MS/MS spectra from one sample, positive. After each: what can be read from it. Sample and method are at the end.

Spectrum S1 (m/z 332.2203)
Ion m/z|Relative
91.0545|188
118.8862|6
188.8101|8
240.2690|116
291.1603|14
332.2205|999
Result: Ion formula C18H31NNaO3+; adduct and structure open. This ion alone may not settle the call. (p = 0.98). Retention time: 9.8 min.

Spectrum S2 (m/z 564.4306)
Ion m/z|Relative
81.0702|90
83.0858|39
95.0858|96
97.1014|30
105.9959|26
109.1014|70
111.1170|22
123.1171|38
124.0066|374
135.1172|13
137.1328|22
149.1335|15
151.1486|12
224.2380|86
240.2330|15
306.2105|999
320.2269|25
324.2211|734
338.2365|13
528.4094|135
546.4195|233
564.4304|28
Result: Fragment formulas: 546.4195 C30H60NO5S+, 528.4094 C30H58NO4S+, 324.2211 C15H34NO4S+, 306.2105 C15H32NO3S+, 124.0066 C2H6NO3S+, 95.0858 C7H11+. Likely formula C30H61NO6S ([M+H]+, ion C30H62NO6S+). Class: Fatty Acyls. (p = 0.99). Retention time: 9.9 min.
Ranked candidates for C30H61NO6S [M+H]+: CCCCCCCCCCCCCC(O)C(=O)NC(CS(=O)(=O)O)C(O)CCCCCCCCCCCC 13% | something else 87%

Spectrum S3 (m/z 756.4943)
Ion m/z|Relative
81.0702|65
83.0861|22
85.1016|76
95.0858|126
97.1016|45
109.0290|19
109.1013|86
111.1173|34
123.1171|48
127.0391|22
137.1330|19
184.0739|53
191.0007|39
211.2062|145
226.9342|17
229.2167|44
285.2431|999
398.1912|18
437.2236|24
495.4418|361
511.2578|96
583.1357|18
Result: Peaks explained: 495.4418 C31H59O4+, 285.2431 C17H33O3+. Lipid: SQDG 14:0_14:0 (C37H70O12S, [M+NH4]+). Retention time: 10.0 min.

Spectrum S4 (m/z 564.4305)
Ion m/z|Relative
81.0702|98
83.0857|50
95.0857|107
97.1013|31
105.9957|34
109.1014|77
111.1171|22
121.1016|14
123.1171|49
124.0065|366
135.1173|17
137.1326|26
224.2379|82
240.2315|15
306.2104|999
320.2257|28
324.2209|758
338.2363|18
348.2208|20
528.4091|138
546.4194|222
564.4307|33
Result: Fragments: 546.4194 C30H60NO5S+, 324.2209 C15H34NO4S+, 306.2104 C15H32NO3S+, 124.0065 C2H6NO3S+. Likely formula C30H61NO6S ([M+H]+, ion C30H62NO6S+). Class: Fatty Acyls. (p = 0.99). Retention time: 10.0 min.
Ranked candidates for C30H61NO6S [M+H]+: CCCCCCCCCCCCCC(O)C(=O)NC(CS(=O)(=O)O)C(O)CCCCCCCCCCCC 13% | something else 87%

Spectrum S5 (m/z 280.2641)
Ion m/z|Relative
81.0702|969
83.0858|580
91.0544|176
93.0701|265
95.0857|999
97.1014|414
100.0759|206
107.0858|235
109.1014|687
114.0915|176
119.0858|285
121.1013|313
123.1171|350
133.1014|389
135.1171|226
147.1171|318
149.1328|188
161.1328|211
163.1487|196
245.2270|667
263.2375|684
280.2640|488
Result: Fragments: 109.1014 C8H13+, 95.0857 C7H11+, 81.0702 C6H9+. Ion formula C18H34NO+; adduct and structure open. Class: Fatty Acyls. (p = 0.99). Retention time: 10.0 min.

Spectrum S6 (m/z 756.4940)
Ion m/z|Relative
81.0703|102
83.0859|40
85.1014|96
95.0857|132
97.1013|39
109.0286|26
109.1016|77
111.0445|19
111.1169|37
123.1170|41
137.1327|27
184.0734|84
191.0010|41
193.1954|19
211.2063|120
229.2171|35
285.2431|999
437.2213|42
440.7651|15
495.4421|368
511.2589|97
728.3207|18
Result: Assigned ions: 495.4421 C31H59O4+, 285.2431 C17H33O3+, 95.0857 C7H11+. sulfoquinovosyldiacylglycerol; SQDG 14:0_14:0; C37H70O12S; [M+NH4]+. Retention time: 10.1 min.

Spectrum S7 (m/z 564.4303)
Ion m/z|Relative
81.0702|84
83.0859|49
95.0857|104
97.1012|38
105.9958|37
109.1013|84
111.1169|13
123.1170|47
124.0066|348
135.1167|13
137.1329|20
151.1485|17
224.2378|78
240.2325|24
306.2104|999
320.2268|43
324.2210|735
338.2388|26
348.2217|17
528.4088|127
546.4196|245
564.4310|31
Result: Likely formula C30H61NO6S ([M+H]+, ion C30H62NO6S+). Class: Fatty Acyls. (p = 0.99). Retention time: 10.1 min.
Ranked candidates for C30H61NO6S [M+H]+: CCCCCCCCCCCCCC(O)C(=O)NC(CS(=O)(=O)O)C(O)CCCCCCCCCCCC 13% | something else 87%

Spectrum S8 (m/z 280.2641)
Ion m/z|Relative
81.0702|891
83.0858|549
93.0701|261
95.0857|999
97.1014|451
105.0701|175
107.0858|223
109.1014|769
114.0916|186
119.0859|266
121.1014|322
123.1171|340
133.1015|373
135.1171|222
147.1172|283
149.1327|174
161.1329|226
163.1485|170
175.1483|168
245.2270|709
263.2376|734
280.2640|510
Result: Main product ions: 109.1014 C8H13+, 95.0857 C7H11+, 81.0702 C6H9+. Ion formula C18H34NO+; adduct and structure open. Class: Fatty Acyls. (p = 0.99). Retention time: 10.1 min.

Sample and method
Acquired on: Q Exactive
Run type: blank
Study: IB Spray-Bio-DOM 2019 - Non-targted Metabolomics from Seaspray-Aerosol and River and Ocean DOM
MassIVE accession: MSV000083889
